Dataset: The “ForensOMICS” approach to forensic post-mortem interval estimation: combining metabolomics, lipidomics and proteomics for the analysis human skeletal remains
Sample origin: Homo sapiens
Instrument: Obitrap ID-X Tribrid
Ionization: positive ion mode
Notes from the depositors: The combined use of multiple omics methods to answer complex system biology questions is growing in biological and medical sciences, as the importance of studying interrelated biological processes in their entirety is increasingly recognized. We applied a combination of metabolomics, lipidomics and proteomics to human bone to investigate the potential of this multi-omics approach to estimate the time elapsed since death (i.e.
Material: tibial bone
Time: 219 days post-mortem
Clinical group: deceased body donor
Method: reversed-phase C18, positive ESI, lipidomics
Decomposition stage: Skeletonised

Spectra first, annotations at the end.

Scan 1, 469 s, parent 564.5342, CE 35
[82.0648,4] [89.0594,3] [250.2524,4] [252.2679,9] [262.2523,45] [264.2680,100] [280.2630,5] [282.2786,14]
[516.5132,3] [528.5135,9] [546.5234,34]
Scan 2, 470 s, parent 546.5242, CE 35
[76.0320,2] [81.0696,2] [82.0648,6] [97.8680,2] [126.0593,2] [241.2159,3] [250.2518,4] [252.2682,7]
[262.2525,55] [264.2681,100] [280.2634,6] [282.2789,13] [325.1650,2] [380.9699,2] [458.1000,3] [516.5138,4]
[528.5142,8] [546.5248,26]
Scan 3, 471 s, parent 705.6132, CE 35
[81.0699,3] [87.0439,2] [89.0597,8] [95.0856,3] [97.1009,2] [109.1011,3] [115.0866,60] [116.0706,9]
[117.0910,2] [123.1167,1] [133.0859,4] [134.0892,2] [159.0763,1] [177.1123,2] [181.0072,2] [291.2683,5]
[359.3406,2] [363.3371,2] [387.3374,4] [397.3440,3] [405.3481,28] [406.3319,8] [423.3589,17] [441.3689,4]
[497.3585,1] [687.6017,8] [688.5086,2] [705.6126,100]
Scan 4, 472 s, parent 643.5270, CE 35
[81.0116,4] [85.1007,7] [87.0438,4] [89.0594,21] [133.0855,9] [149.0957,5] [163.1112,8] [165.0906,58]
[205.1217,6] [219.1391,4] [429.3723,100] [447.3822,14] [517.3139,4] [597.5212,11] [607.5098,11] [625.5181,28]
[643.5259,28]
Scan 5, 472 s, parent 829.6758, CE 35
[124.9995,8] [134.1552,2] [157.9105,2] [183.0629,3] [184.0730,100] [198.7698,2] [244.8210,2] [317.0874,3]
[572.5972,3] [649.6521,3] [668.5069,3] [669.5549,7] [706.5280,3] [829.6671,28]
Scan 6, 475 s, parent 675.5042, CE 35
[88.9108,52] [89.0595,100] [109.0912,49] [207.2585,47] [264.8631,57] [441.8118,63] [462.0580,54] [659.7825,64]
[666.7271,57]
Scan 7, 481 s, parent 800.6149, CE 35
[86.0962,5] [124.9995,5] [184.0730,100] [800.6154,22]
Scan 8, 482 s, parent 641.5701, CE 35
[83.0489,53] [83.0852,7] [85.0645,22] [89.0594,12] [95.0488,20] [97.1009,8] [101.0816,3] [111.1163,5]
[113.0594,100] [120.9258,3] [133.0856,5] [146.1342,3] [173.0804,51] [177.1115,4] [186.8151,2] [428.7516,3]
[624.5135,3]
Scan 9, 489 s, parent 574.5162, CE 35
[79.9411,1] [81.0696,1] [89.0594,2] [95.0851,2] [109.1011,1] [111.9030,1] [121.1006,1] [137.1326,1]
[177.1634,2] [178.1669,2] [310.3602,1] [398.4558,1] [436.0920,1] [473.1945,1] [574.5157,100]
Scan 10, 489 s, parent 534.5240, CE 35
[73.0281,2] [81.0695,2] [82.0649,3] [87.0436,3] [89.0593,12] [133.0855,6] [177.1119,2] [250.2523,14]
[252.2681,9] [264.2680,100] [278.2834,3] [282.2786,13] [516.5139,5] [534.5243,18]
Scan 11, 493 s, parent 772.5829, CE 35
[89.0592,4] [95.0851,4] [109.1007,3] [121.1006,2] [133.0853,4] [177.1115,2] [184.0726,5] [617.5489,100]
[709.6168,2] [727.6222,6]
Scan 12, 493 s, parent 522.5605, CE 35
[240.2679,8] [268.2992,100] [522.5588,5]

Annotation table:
1 (564.5342): Main product ions: 546.5234 C36H68NO2+, 264.2680 C18H34N+, 262.2523 C18H32N+. Cer 36:2;O2, C36H69NO3, [M+H]+; ceramide by its class-specific fragments. Only the total of carbons and double bonds is known.
2 (546.5242): Ion formula C36H68NO2+; adduct and structure open.
3 (705.6132): C43H81N2O5+; most likely C43H80N2O5 as [M+H]+. No structure assigned. Class: Carboxylic acids and derivatives.
Ranked candidates for C43H80N2O5 [M+H]+: CCCCCCCCC=CCCCCCCCC(=O)OC(CCCCCCCC=CCCCCCCCC)CC(=O)NC(CCCN)C(=O)O (in silico) (19%); CCCCCCCCC=CCCCCCCCC(=O)OC(C=CCCCCCCCC)CCCCCCCCC(=O)NC(CCCN)C(=O)O (6%); something else (75%)
4 (643.5270): C41H71O5+; most likely C41H70O5 as [M+H]+. No structure assigned.
5 (829.6758): Unassigned.
6 (675.5042): Unknown.
7 (800.6149): C45H87NO8P+; most likely C45H86NO8P as [M+H]+. No structure assigned. Class: Glycerophospholipids.
8 (641.5701): Fragment formulas: 173.0804 C8H13O4+, 113.0594 C6H9O2+, 85.0645 C5H9O+, 83.0489 C5H7O+. Best ion formula, uncertain: C39H77O6+.
9 (574.5162): Lipid Cer 35:1;O2 (C35H69NO3, [M+Na]+); chains and positions are not fixed. Another ion of the same compound would help confirm this.
10 (534.5240): Main product ions: 516.5139 C35H66NO+, 282.2786 C18H36NO+, 264.2680 C18H34N+, 252.2681 C17H34N+, 250.2523 C17H32N+. Ion formula C35H68NO2+; adduct and structure open. Class: Sphingolipids.
11 (772.5829): Peaks explained: 617.5489 C40H73O4+, 184.0726 C5H15NO4P+. Ion formula C43H83NO8P+; adduct and structure open. Class: Glycerophospholipids.
12 (522.5605): Formula C35H71NO ([M+H]+), rings plus double bonds: 1. No structure assigned.
